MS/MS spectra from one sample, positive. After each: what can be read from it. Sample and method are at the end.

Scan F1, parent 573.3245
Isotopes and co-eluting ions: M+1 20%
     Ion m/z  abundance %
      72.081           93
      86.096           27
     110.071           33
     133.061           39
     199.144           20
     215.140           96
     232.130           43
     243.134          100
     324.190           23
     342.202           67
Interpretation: Likely formula C25H44N6O9 ([M+H]+, ion C25H45N6O9+). Likely class: Carboxylic acids and derivatives. Retention 386 s. Collision energy 32.
Possible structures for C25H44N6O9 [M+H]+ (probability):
- 0.15 CC(C)CC(NC(=O)C(N)CCC(=O)O)C(=O)NC(C(=O)NC(C(=O)NC(CC(N)=O)C(=O)O)C(C)C)C(C)C (in silico)
- 0.85 not listed
Assigned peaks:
- 72.081 = C4H10N+
- 86.096 = C5H12N+
- 110.071 = C5H8N3+
- 133.061 = C4H9N2O3+
- 199.144 = C10H19N2O2+
- 215.140 = C10H19N2O3+
- 232.130 = C9H18N3O4+
- 243.134 = C11H19N2O4+
- 342.202 = C16H28N3O5+

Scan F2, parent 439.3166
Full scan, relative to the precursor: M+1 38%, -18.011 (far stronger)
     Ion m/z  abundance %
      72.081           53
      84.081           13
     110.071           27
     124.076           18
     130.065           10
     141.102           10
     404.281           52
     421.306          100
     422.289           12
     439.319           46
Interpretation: Likely formula C24H42N2O5 ([M+H]+, ion C24H43N2O5+). Retention 387 s. Collision energy 32.
Possible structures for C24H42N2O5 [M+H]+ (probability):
- 0.15 NCCCCNC(=O)CCCC=CCC1C(=O)CC(O)C1C=CC(O)CCCCCO (in silico)
- 0.85 not listed
Assigned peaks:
- 72.081 = C4H10N+
- 84.081 = C5H10N+
- 124.076 = C7H10NO+
- 130.065 = C9H8N+
- 141.102 = C7H13N2O+
- 404.281 = C24H38NO4+ (H2O + NH3 lost)
- 421.306 = C24H41N2O4+ (H2O lost)
- 422.289 = C24H40NO5+ (NH3 lost)
- 439.319 = precursor

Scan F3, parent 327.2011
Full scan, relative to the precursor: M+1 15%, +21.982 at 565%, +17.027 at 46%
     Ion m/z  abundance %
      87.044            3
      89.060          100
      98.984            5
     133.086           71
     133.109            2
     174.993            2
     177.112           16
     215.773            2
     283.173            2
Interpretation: Composition C14H31O8+; not identified further. Likely class: Organooxygen compounds. Retention 388 s. Collision energy 32.
Assigned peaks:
- 89.060 = C4H9O2+
- 133.086 = C6H13O3+
- 177.112 = C8H17O4+

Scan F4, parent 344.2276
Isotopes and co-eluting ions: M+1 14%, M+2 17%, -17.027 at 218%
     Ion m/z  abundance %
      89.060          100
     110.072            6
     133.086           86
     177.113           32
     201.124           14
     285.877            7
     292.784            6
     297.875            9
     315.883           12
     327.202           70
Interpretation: heptaethylene glycol, OCCOCCOCCOCCOCCOCCOCCO; C14H30O8, [M+NH4]+. No standard was run. Likely class: Organooxygen compounds. Retention 388 s. Collision energy 32.
Possible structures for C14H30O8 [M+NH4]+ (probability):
- 0.93 heptaethylene glycol, OCCOCCOCCOCCOCCOCCOCCO
- 0.07 not listed
Assigned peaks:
- 89.060 = C4H9O2+ (*CCOCCO)
- 133.086 = C6H13O3+ (*CCOCCOCCO)
- 177.113 = C8H17O4+ (*CCOCCOCCOCCO)
- 327.202 = C14H31O8+ (NH3 lost)

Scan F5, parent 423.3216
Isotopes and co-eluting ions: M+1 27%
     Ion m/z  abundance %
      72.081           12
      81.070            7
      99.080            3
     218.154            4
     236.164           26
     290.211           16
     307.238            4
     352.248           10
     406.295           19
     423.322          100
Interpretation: Composition C24H43N2O4+; not identified further. Retention 391 s. Collision energy 32.
Assigned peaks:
- 72.081 = C4H10N+
- 81.070 = C6H9+
- 99.080 = C6H11O+
- 218.154 = C14H20NO+
- 236.164 = C14H22NO2+
- 290.211 = C18H28NO2+
- 307.238 = C18H31N2O2+
- 352.248 = C20H34NO4+ (C4H9N lost)
- 406.295 = C24H40NO4+ (NH3 lost)
- 423.322 = precursor

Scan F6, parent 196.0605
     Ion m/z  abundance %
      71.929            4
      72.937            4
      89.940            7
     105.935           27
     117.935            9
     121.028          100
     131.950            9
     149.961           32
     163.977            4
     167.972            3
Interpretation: Composition C9H10NO4+; not identified further. Retention 391 s. Collision energy 32.
Assigned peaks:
- 121.028 = C7H5O2+ (C2H5NO2 lost)

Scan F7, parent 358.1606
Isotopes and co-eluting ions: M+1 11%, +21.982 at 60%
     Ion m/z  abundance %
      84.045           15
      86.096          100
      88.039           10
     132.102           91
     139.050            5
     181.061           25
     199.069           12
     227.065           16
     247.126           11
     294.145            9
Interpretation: Likely formula C15H23N3O7 ([M+H]+, ion C15H24N3O7+). Retention 391 s. Collision energy 32.
Possible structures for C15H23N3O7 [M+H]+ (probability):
- 0.14 CCC(C)C(NC(=O)C(CC(=O)O)NC(=O)C1CCC(=O)N1)C(=O)O (in silico)
- 0.86 not listed
Assigned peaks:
- 84.045 = C4H6NO+
- 86.096 = C5H12N+
- 88.039 = C3H6NO2+
- 132.102 = C6H14NO2+
- 139.050 = C6H7N2O2+
- 181.061 = C8H9N2O3+
- 294.145 = C14H20N3O4+ (CH2O2 + H2O lost)

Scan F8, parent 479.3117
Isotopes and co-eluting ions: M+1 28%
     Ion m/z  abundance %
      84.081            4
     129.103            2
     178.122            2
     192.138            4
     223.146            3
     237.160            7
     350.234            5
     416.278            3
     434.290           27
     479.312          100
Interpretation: Composition C26H43N2O6+; not identified further. Likely class: Carboxylic acids and derivatives. Retention 392 s. Collision energy 32.
Assigned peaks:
- 84.081 = C5H10N+
- 129.103 = C6H13N2O+
- 178.122 = C11H16NO+
- 192.138 = C12H18NO+
- 237.160 = C13H21N2O2+
- 350.234 = C20H32NO4+
- 416.278 = C25H38NO4+ (CH5NO2 lost)
- 434.290 = C25H40NO5+ (CH3NO lost)
- 479.312 = precursor

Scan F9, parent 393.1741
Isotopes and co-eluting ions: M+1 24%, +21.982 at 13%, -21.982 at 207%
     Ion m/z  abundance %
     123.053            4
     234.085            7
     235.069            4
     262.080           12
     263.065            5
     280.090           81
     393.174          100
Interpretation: Likely formula C16H26N4O6 ([M+Na]+, ion C16H26N4NaO6+). Retention 394 s. Collision energy 32.
Possible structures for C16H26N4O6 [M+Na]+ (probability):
- 0.07 CCC(C)C(NC(=O)C(CCC(N)=O)NC(=O)C1CCC(=O)N1)C(=O)O (in silico)
- 0.03 CC(C)CC(NC(=O)C(CCC(N)=O)NC(=O)C1CCC(=O)N1)C(=O)O (in silico)
- 0.90 not listed
Assigned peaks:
- 123.053 = C4H8N2NaO+
- 234.085 = C9H13N3NaO3+
- 235.069 = C9H12N2NaO4+
- 262.080 = C10H13N3NaO4+
- 263.065 = C10H12N2NaO5+
- 280.090 = C10H15N3NaO5+
- 393.174 = precursor

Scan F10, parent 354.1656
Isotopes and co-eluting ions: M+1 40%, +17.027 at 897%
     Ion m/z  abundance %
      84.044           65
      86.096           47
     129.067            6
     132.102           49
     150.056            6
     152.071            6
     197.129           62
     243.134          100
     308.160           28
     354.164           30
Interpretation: Composition C16H24N3O6+; not identified further. Retention 395 s. Collision energy 32.
Assigned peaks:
- 84.044 = C4H6NO+
- 86.096 = C5H12N+
- 129.067 = C5H9N2O2+
- 132.102 = C6H14NO2+
- 150.056 = C8H8NO2+
- 152.071 = C8H10NO2+
- 197.129 = C10H17N2O2+
- 243.134 = C11H19N2O4+
- 308.160 = C15H22N3O4+ (CH2O2 lost)
- 354.164 = precursor

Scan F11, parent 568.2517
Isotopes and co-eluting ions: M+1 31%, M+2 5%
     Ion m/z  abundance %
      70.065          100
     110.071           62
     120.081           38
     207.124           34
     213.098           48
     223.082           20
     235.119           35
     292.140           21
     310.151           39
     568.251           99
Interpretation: Likely formula C27H33N7O7 ([M+H]+, ion C27H34N7O7+). Likely class: Polypeptides. Retention 396 s. Collision energy 32.
Possible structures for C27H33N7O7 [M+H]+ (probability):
- 0.22 O=C(O)CNC(=O)C(Cc1cnc[nH]1)NC(=O)C1CCCN1C(=O)C(Cc1ccccc1)NC(=O)C1CCC(=O)N1 (in silico)
- 0.78 not listed
Assigned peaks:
- 70.065 = C4H8N+
- 110.071 = C5H8N3+
- 120.081 = C8H10N+
- 207.124 = C10H15N4O+
- 213.098 = C8H13N4O3+
- 310.151 = C13H20N5O4+
- 568.251 = precursor

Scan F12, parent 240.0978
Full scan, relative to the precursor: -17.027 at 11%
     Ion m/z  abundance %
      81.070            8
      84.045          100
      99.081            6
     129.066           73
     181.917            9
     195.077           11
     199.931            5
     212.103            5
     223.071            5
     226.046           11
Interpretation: Composition C10H14N3O4+; not identified further. Likely class: Carboxylic acids and derivatives. Retention 396 s. Collision energy 32.
Assigned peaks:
- 81.070 = C6H9+
- 84.045 = C4H6NO+
- 99.081 = C6H11O+
- 129.066 = C5H9N2O2+
- 195.077 = C9H11N2O3+ (CH3NO lost)
- 212.103 = C9H14N3O3+ (CO lost)
- 223.071 = C10H11N2O4+ (NH3 lost)

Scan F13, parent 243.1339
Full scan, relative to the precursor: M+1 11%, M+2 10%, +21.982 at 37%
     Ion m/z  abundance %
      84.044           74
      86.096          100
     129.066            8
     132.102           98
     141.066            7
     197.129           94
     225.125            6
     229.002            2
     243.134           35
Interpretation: Composition C11H19N2O4+; not identified further. Likely class: Carboxylic acids and derivatives. Retention 397 s. Collision energy 32.
Assigned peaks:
- 84.044 = C4H6NO+
- 86.096 = C5H12N+
- 129.066 = C5H9N2O2+
- 132.102 = C6H14NO2+
- 141.066 = C6H9N2O2+
- 197.129 = C10H17N2O2+ (CH2O2 lost)
- 243.134 = precursor

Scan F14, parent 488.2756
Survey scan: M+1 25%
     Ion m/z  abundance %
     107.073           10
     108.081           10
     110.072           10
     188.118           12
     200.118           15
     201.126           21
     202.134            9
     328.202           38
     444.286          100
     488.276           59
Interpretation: Composition C26H38N3O6+; not identified further. Another ion of the same compound would help confirm this. Retention 402 s. Collision energy 32.
Assigned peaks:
- 107.073 = C7H9N+•
- 108.081 = C7H10N+
- 110.072 = C5H8N3+
- 188.118 = C11H14N3+
- 200.118 = C12H14N3+
- 201.126 = C12H15N3+•
- 202.134 = C12H16N3+
- 328.202 = C19H26N3O2+
- 444.286 = C25H38N3O4+ (CO2 lost)
- 488.276 = precursor

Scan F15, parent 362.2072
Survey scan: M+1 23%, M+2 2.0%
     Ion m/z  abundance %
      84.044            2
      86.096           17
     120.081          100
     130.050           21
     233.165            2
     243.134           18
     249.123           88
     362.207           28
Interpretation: Ion formula probably C19H28N3O4+. Retention 407 s. Collision energy 32.
Assigned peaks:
- 86.096 = C5H12N+
- 120.081 = C8H10N+
- 130.050 = C5H8NO3+
- 243.134 = C11H19N2O4+
- 249.123 = C13H17N2O3+
- 362.207 = precursor

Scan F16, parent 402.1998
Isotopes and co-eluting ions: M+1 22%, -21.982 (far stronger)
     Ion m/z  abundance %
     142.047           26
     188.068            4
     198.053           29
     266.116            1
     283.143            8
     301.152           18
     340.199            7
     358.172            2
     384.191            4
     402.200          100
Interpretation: Likely formula C19H29N3O5 ([M+Na]+, ion C19H29N3NaO5+). Likely class: Polypeptides. Retention 407 s. Collision energy 32.
Possible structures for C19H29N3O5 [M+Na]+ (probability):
- 0.07 Leu-Phe-Thr, CC(C)CC(N)C(=O)NC(Cc1ccccc1)C(=O)NC(C(=O)O)C(C)O
- 0.04 Ile-Phe-Thr, CCC(C)C(N)C(=O)NC(Cc1ccccc1)C(=O)NC(C(=O)O)C(C)O
- 0.89 not listed
Assigned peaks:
- 142.047 = C4H9NNaO3+
- 188.068 = C9H11NNaO2+
- 198.053 = C10H9NNaO2+
- 283.143 = C15H20N2NaO2+
- 301.152 = C15H22N2NaO3+
- 340.199 = C18H27N3NaO2+ (CH2O3 lost)
- 402.200 = precursor

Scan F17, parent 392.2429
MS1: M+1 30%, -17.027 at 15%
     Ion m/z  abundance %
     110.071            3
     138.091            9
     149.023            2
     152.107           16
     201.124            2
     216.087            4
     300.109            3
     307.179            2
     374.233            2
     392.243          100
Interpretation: Ion formula probably C22H34NO5+. Retention 407 s. Collision energy 32.
Assigned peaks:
- 138.091 = C8H12NO+
- 149.023 = C8H5O3+
- 152.107 = C9H14NO+
- 216.087 = C9H14NO5+
- 307.179 = C17H25NO4+•
- 374.233 = C22H32NO4+ (H2O lost)
- 392.243 = precursor

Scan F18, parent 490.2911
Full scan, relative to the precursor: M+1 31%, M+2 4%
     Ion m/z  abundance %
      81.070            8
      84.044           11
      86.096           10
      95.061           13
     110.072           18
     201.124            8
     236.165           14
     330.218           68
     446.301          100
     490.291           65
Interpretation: Composition C26H40N3O6+; not identified further. May be an in-source fragment. Retention 408 s. Collision energy 32.
Assigned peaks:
- 81.070 = C6H9+
- 84.044 = C4H6NO+
- 86.096 = C5H12N+
- 95.061 = C5H7N2+
- 110.072 = C5H8N3+
- 201.124 = C9H17N2O3+
- 236.165 = C14H22NO2+
- 330.218 = C19H28N3O2+
- 446.301 = C25H40N3O4+ (CO2 lost)
- 490.291 = precursor

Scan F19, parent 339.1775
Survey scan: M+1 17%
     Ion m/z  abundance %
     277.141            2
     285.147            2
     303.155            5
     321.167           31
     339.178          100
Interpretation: Composition C16H28NaO6+; not identified further. Retention 410 s. Collision energy 32.
Possible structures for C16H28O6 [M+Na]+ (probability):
- 0.20 CC(O)CCCC(O)C=CC1C(O)CC(O)C1CCC(=O)O
- 0.09 2,3,4,5-tetranor-thromboxane B1, CCCCCC(O)C=CC1OC(O)CC(O)C1CCC(=O)O
- 0.71 not listed
Assigned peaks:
- 277.141 = C14H22NaO4+ (C2H6O2 lost)
- 321.167 = C16H26NaO5+ (H2O lost)
- 339.178 = precursor

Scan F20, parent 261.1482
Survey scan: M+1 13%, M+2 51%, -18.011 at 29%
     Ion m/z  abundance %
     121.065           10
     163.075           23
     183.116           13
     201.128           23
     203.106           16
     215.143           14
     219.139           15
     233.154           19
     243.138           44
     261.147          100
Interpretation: Composition C16H21O3+; not identified further. Retention 412 s. Collision energy 32.
Assigned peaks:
- 121.065 = C8H9O+
- 163.075 = C10H11O2+ (C6H10O lost)
- 183.116 = C14H15+ (C2H6O3 lost)
- 201.128 = C14H17O+ (C2H4O2 lost)
- 203.106 = C13H15O2+ (C3H6O lost)
- 215.143 = C15H19O+ (CH2O2 lost)
- 219.139 = C14H19O2+ (C2H2O lost)
- 233.154 = C15H21O2+ (CO lost)
- 243.138 = C16H19O2+ (H2O lost)
- 261.147 = precursor

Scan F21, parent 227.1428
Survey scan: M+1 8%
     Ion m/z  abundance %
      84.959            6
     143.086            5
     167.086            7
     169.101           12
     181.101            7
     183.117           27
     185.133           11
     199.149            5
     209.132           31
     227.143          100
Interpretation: Composition C16H19O+; not identified further. Retention 412 s. Collision energy 32.
Assigned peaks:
- 143.086 = C11H11+ (C5H8O lost)
- 167.086 = C13H11+ (C3H8O lost)
- 169.101 = C13H13+ (C3H6O lost)
- 181.101 = C14H13+ (C2H6O lost)
- 183.117 = C14H15+ (C2H4O lost)
- 185.133 = C14H17+ (C2H2O lost)
- 199.149 = C15H19+ (CO lost)
- 209.132 = C16H17+ (H2O lost)
- 227.143 = precursor

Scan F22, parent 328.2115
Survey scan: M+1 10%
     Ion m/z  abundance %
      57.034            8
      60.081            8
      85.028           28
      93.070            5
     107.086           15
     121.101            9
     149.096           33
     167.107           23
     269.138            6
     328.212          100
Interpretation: Fragments are those of a acylcarnitine. Mass fits CAR 10:2;O, C17H29NO5, as [M+H]+. Only the carbons, unsaturation and extra oxygens of the chain are known. Retention 413 s. Collision energy 32.
Assigned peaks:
- 57.034 = C3H5O+
- 60.081 = C3H10N+
- 85.028 = C4H5O2+
- 93.070 = C7H9+
- 107.086 = C8H11+
- 121.101 = C9H13+
- 149.096 = C10H13O+
- 167.107 = C10H15O2+
- 269.138 = C14H21O5+ (C3H9N lost)
- 328.212 = precursor

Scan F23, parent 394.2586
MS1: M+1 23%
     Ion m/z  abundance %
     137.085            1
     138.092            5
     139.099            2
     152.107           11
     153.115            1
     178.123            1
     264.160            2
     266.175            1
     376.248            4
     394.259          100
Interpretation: Composition C22H36NO5+; not identified further. Retention 416 s. Collision energy 32.
Assigned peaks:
- 138.092 = C8H12NO+
- 152.107 = C9H14NO+
- 178.123 = C11H16NO+
- 264.160 = C15H22NO3+
- 266.175 = C15H24NO3+
- 376.248 = C22H34NO4+ (H2O lost)
- 394.259 = precursor

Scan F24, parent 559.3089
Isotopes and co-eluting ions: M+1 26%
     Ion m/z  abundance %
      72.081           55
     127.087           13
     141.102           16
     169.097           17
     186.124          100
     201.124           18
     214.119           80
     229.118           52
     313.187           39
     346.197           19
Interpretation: Likely formula C24H42N6O9 ([M+H]+, ion C24H43N6O9+). Likely class: Carboxylic acids and derivatives. Retention 416 s. Collision energy 32.
Possible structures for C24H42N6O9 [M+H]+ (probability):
- 0.15 CC(C)C(NC(=O)C(CCC(=O)O)NC(=O)C(NC(=O)C(NC(=O)C(N)CC(N)=O)C(C)C)C(C)C)C(=O)O (in silico)
- 0.85 not listed
Assigned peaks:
- 72.081 = C4H10N+
- 127.087 = C6H11N2O+
- 141.102 = C7H13N2O+
- 169.097 = C8H13N2O2+
- 186.124 = C8H16N3O2+
- 201.124 = C9H17N2O3+
- 214.119 = C9H16N3O3+
- 229.118 = C10H17N2O4+
- 346.197 = C15H28N3O6+

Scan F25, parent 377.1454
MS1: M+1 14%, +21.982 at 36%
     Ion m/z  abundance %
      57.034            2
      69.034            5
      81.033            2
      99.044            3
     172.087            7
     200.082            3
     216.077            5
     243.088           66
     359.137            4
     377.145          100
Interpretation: [M+H]+, C17H20N4O6, Cc1cc2nc3c(=O)[nH]c(=O)nc-3n(CC(O)C(O)C(O)CO)c2cc1C, Riboflavin [level 2] A positional isomer or stereoisomer could give the same spectrum. (Organoheterocyclic compounds / Pteridines and derivatives). Retention 416 s. Collision energy 32.
Assigned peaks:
- 57.034 = C3H5O+
- 69.034 = C4H5O+
- 81.033 = C5H5O+
- 99.044 = C5H7O2+
- 172.087 = C10H10N3+
- 200.082 = C11H10N3O+
- 216.077 = C11H10N3O2+
- 243.088 = C12H11N4O2+ (*n1c2nc(=O)[nH]c(=O)c-2nc2cc(C)c(C)cc21)
- 377.145 = precursor

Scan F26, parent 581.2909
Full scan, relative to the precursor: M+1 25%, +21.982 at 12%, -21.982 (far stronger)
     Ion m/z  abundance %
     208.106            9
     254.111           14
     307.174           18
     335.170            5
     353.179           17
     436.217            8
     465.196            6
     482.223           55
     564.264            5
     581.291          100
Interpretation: Likely formula C24H42N6O9 ([M+Na]+, ion C24H42N6NaO9+). Likely class: Carboxylic acids and derivatives. Retention 417 s. Collision energy 32.
Possible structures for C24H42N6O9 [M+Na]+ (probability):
- 0.18 CC(C)C(NC(=O)C(CCC(=O)O)NC(=O)C(NC(=O)C(NC(=O)C(N)CC(N)=O)C(C)C)C(C)C)C(=O)O (in silico)
- 0.82 not listed
Assigned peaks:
- 208.106 = C8H15N3NaO2+
- 254.111 = C9H17N3NaO4+
- 307.174 = C13H24N4NaO3+
- 436.217 = C18H31N5NaO6+
- 465.196 = C19H30N4NaO8+
- 482.223 = C19H33N5NaO8+ (C5H9NO lost)
- 564.264 = C24H39N5NaO9+ (NH3 lost)
- 581.291 = precursor

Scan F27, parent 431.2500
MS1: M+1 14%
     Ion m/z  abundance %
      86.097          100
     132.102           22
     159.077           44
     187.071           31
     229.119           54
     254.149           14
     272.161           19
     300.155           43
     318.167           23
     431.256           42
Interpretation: Likely formula C19H34N4O7 ([M+H]+, ion C19H35N4O7+). Retention 417 s. Collision energy 32.
Assigned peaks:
- 86.097 = C5H12N+
- 132.102 = C6H14NO2+
- 159.077 = C6H11N2O3+
- 187.071 = C7H11N2O4+
- 229.119 = C10H17N2O4+
- 254.149 = C12H20N3O3+
- 272.161 = C12H22N3O4+
- 300.155 = C13H22N3O5+
- 318.167 = C13H24N3O6+

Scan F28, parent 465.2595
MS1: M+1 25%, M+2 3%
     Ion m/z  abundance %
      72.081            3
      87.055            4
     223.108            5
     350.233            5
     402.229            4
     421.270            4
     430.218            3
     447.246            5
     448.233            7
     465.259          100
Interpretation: Composition C24H37N2O7+; not identified further. Retention 418 s. Collision energy 32.
Assigned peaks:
- 72.081 = C4H10N+
- 87.055 = C3H7N2O+
- 223.108 = C11H15N2O3+
- 350.233 = C20H32NO4+
- 402.229 = C23H32NO5+ (CH5NO2 lost)
- 421.270 = C23H37N2O5+ (CO2 lost)
- 448.233 = C24H34NO7+ (NH3 lost)
- 465.259 = precursor

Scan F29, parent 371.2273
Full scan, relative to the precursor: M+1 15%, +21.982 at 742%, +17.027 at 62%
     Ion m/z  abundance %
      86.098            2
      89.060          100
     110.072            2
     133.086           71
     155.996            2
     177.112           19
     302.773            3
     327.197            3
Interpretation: Composition C16H35O9+; not identified further. Likely class: Organooxygen compounds. Retention 418 s. Collision energy 32.
Assigned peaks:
- 89.060 = C4H9O2+
- 133.086 = C6H13O3+
- 177.112 = C8H17O4+

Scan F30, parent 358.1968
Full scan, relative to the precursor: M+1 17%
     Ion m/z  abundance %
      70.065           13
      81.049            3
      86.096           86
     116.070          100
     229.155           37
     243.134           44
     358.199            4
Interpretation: Likely formula C16H27N3O6 ([M+H]+, ion C16H28N3O6+). Likely class: Carboxylic acids and derivatives. Retention 420 s. Collision energy 32.
Possible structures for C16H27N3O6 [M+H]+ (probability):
- 0.12 CCC(C)C(NC(=O)C(CO)NC(C)=O)C(=O)N1CCCC1C(=O)O (in silico)
- 0.88 not listed
Assigned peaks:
- 70.065 = C4H8N+
- 86.096 = C5H12N+
- 116.070 = C5H10NO2+
- 229.155 = C11H21N2O3+
- 243.134 = C11H19N2O4+
- 358.199 = precursor

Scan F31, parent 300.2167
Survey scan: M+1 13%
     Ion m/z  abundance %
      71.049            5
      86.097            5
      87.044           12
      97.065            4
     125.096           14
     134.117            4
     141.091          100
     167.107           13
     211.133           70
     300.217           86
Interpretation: Composition C16H30NO4+; not identified further. Retention 421 s. Collision energy 32.
Assigned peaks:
- 71.049 = C4H7O+
- 86.097 = C5H12N+
- 87.044 = C4H7O2+
- 125.096 = C8H13O+
- 141.091 = C8H13O2+
- 167.107 = C10H15O2+
- 211.133 = C12H19O3+ (C4H11NO lost)
- 300.217 = precursor

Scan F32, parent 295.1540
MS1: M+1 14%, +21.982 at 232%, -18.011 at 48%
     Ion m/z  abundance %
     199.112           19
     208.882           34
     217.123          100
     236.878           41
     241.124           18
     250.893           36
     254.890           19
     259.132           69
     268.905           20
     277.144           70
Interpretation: Likely formula C16H22O5 ([M+H]+, ion C16H23O5+). Retention 426 s. Collision energy 32.
Assigned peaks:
- 199.112 = C14H15O+ (C2H8O4 lost)
- 217.123 = C14H17O2+ (C2H6O3 lost)
- 259.132 = C16H19O3+ (2 H2O lost)
- 277.144 = C16H21O4+ (H2O lost)

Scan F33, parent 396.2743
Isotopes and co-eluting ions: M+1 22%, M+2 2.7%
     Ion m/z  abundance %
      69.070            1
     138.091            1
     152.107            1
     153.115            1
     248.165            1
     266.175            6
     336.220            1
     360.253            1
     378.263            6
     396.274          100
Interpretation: Composition C22H38NO5+; not identified further. Retention 428 s. Collision energy 32.
Assigned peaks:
- 69.070 = C5H9+
- 138.091 = C8H12NO+
- 152.107 = C9H14NO+
- 248.165 = C15H22NO2+
- 266.175 = C15H24NO3+
- 360.253 = C22H34NO3+ (2 H2O lost)
- 378.263 = C22H36NO4+ (H2O lost)
- 396.274 = precursor

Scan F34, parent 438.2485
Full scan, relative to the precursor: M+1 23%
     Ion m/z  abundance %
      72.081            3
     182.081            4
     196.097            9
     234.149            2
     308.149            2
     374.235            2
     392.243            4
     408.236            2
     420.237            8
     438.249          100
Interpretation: Composition C23H36NO7+; not identified further. Retention 428 s. Collision energy 32.
Assigned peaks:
- 72.081 = C4H10N+
- 182.081 = C9H12NO3+
- 196.097 = C10H14NO3+
- 234.149 = C14H20NO2+
- 308.149 = C16H22NO5+
- 392.243 = C22H34NO5+ (CH2O2 lost)
- 420.237 = C23H34NO6+ (H2O lost)
- 438.249 = precursor

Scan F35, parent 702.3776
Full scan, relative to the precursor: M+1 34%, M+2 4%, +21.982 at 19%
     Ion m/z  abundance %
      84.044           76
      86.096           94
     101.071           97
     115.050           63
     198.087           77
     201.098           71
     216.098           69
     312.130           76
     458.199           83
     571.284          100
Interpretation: Best formula C35H49F2N7O6 as [M+H]+; not identified further. Retention 429 s. Collision energy 32.
Assigned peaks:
- 84.044 = C4H6NO+
- 86.096 = C5H12N+
- 101.071 = C4H9N2O+
- 115.050 = C4H7N2O2+
- 198.087 = C8H12N3O3+
- 201.098 = C7H13N4O3+
- 216.098 = C8H14N3O4+
- 312.130 = C12H18N5O5+
- 458.199 = C23H26F2N5O3+

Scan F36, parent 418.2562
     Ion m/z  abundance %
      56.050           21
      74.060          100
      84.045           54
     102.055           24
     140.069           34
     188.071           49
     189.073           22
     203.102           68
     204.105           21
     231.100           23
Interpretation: Composition C22H37NNaO5+; not identified further. Another ion of the same compound would help confirm this. Retention 429 s. Collision energy 32.
Assigned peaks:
- 56.050 = C3H6N+
- 74.060 = C3H8NO+
- 84.045 = C4H6NO+
- 102.055 = C4H8NO2+
- 188.071 = C11H10NO2+

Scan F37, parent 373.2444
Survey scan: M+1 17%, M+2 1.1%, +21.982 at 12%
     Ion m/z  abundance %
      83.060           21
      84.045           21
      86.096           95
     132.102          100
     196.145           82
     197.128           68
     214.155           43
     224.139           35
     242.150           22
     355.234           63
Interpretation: Composition C17H33N4O5+; not identified further. Likely class: Carboxylic acids and derivatives. Retention 430 s. Collision energy 32.
Assigned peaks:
- 83.060 = C4H7N2+
- 84.045 = C4H6NO+
- 86.096 = C5H12N+
- 132.102 = C6H14NO2+
- 196.145 = C10H18N3O+
- 197.128 = C10H17N2O2+
- 214.155 = C10H20N3O2+
- 224.139 = C11H18N3O2+
- 242.150 = C11H20N3O3+
- 355.234 = C17H31N4O4+ (H2O lost)

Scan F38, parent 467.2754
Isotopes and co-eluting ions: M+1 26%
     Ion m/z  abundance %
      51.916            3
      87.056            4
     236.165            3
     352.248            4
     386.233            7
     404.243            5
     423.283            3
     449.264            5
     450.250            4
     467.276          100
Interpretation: Ion formula probably C24H39N2O7+. Retention 430 s. Collision energy 32.
Assigned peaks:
- 87.056 = C3H7N2O+
- 236.165 = C14H22NO2+
- 352.248 = C20H34NO4+
- 386.233 = C23H32NO4+ (CH7NO3 lost)
- 404.243 = C23H34NO5+ (CH5NO2 lost)
- 449.264 = C24H37N2O6+ (H2O lost)
- 450.250 = C24H36NO7+ (NH3 lost)
- 467.276 = precursor

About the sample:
Sample origin: Homo sapiens
Mass spectrometer: Thermo Q Exactive HF-X Orbitrap
Clinical group: normal semen quality
Birth outcome: Not-live birth
Material: seminal plasma
Sample metadata: seminal quality: NSQ; chromatography: Reversed phase; Acquity UPLC HSS T3 C18 (100 x 2.1mm, 1.8um)
Title: Sperm Environmental Epigenetics and Development Study (SEEDS)
